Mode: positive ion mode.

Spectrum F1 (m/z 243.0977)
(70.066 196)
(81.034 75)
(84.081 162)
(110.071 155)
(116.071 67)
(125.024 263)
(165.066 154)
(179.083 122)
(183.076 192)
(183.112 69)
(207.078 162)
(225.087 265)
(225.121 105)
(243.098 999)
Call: Tentative composition C10H15N2O5+. Observed at 0.3 min.
Annotated peaks: m/z 243.098 C10H15N2O5+ precursor; m/z 225.087 C10H13N2O4+ loss of H2O; m/z 207.078 C10H11N2O3+ loss of 2 H2O; m/z 183.076 C8H11N2O3+ loss of C2H4O2; m/z 179.083 C9H11N2O2+ loss of CH2O2 + H2O; m/z 165.066 C8H9N2O2+ loss of C2H6O3; m/z 125.024 C6H5O3+ loss of C4H10N2O2; m/z 116.071 C5H10NO2+ loss of C5H5NO3; m/z 84.081 C5H10N+ loss of C5H5NO5; m/z 81.034 C5H5O+ loss of C5H10N2O4; m/z 70.066 C4H8N+ loss of C6H7NO5

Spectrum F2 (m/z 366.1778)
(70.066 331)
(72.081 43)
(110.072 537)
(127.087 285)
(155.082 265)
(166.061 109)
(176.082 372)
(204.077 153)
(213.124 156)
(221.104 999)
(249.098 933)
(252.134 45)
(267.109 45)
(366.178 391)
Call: The ion is C16H24N5O5+. Class: Polypeptides. Observed at 0.6 min.
Annotated peaks: m/z 366.178 C16H24N5O5+ precursor; m/z 267.109 C11H15N4O4+ loss of C5H9NO; m/z 252.134 C12H18N3O3+ loss of C4H6N2O2; m/z 249.098 C11H13N4O3+ loss of C5H11NO2; m/z 221.104 C10H13N4O2+ loss of C6H11NO3; m/z 213.124 C10H17N2O3+ loss of C6H7N3O2; m/z 204.077 C10H10N3O2+ loss of C6H14N2O3; m/z 176.082 C9H10N3O+ loss of C7H14N2O4; m/z 166.061 C7H8N3O2+; m/z 155.082 C7H11N2O2+; m/z 127.087 C6H11N2O+; m/z 110.072 C5H8N3+; m/z 72.081 C4H10N+; m/z 70.066 C4H8N+
Ranked candidates: 14% CC(C)C(NC(=O)C(Cc1cnc[nH]1)NC(=O)C(N)CCC(=O)O)C(=O)O as [M+H-H2O]+; 12% CC(C)C(NC(=O)C(Cc1cnc[nH]1)NC(=O)C1CCC(=O)N1)C(=O)O as [M+H]+ (in silico); 74% something else

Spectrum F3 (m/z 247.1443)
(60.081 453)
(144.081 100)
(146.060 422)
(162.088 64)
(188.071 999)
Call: [M]+ of C14H19N2O2: Hypaphorine, C[N+](C)(C)C(Cc1c[nH]c2ccccc12)C(=O)O. Class: Carboxylic acids and derivatives. Observed at 1.3 min.
Annotated peaks: m/z 188.071 C11H10NO2+ (*C(Cc1c[nH]c2ccccc12)C(=O)O); m/z 146.060 C9H8NO+ loss of C5H11NO; m/z 144.081 C10H10N+ loss of C4H9NO2; m/z 60.081 C3H10N+ protonated trimethylamine
Ranked candidates for C14H19N2O2 [M]+: 90% Hypaphorine, C[N+](C)(C)C(Cc1c[nH]c2ccccc12)C(=O)O; 10% something else

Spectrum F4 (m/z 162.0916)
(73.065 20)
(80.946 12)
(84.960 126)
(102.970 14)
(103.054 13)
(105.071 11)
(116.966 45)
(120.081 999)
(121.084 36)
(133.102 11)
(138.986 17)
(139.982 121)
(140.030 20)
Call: The ion is C10H12NO+. May be an in-source fragment. Observed at 2.7 min.
Annotated peaks: m/z 120.081 C8H10N+ loss of C2H2O

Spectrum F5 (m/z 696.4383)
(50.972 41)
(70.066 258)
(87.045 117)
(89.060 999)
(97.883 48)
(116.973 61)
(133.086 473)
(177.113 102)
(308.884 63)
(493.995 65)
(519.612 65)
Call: The ion is C30H66NO16+. Class: Organooxygen compounds. Observed at 3.2 min.
Annotated peaks: m/z 177.113 C8H17O4+; m/z 133.086 C6H13O3+; m/z 89.060 C4H9O2+; m/z 87.045 C4H7O2+

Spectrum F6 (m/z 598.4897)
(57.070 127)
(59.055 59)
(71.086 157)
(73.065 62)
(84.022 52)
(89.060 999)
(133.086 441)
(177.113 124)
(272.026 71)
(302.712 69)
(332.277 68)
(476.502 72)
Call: Ion C31H68NO9+, likely [M+NH4]+ of C31H64O9; structure open. Observed at 8.2 min.
Annotated peaks: m/z 73.065 C4H9O+; m/z 71.086 C5H11+; m/z 57.070 C4H9+
Ranked candidates for C31H64O9 [M+NH4]+: 48% CCCCCCCCCCCCCCCOCCOCCOCCOCCOCCOCCOCCOCCO; 5% CC(C)CCCC(C)CCCC(C)CCOCCOCCOCCOCCOCCOCCOCCOCCO; 3% CCCCCCCCCCCCCOCC(C)OCC(C)OCCOCCOCCOCCOCCOCCO; 44% something else

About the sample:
Source: Homo sapiens
Acquired on: Q Exactive
Material: saliva
Extract: 80% methanol
Time: 12:00 h
Title: SEED - Saliva Dataset
Tags: saliva, human, SEED
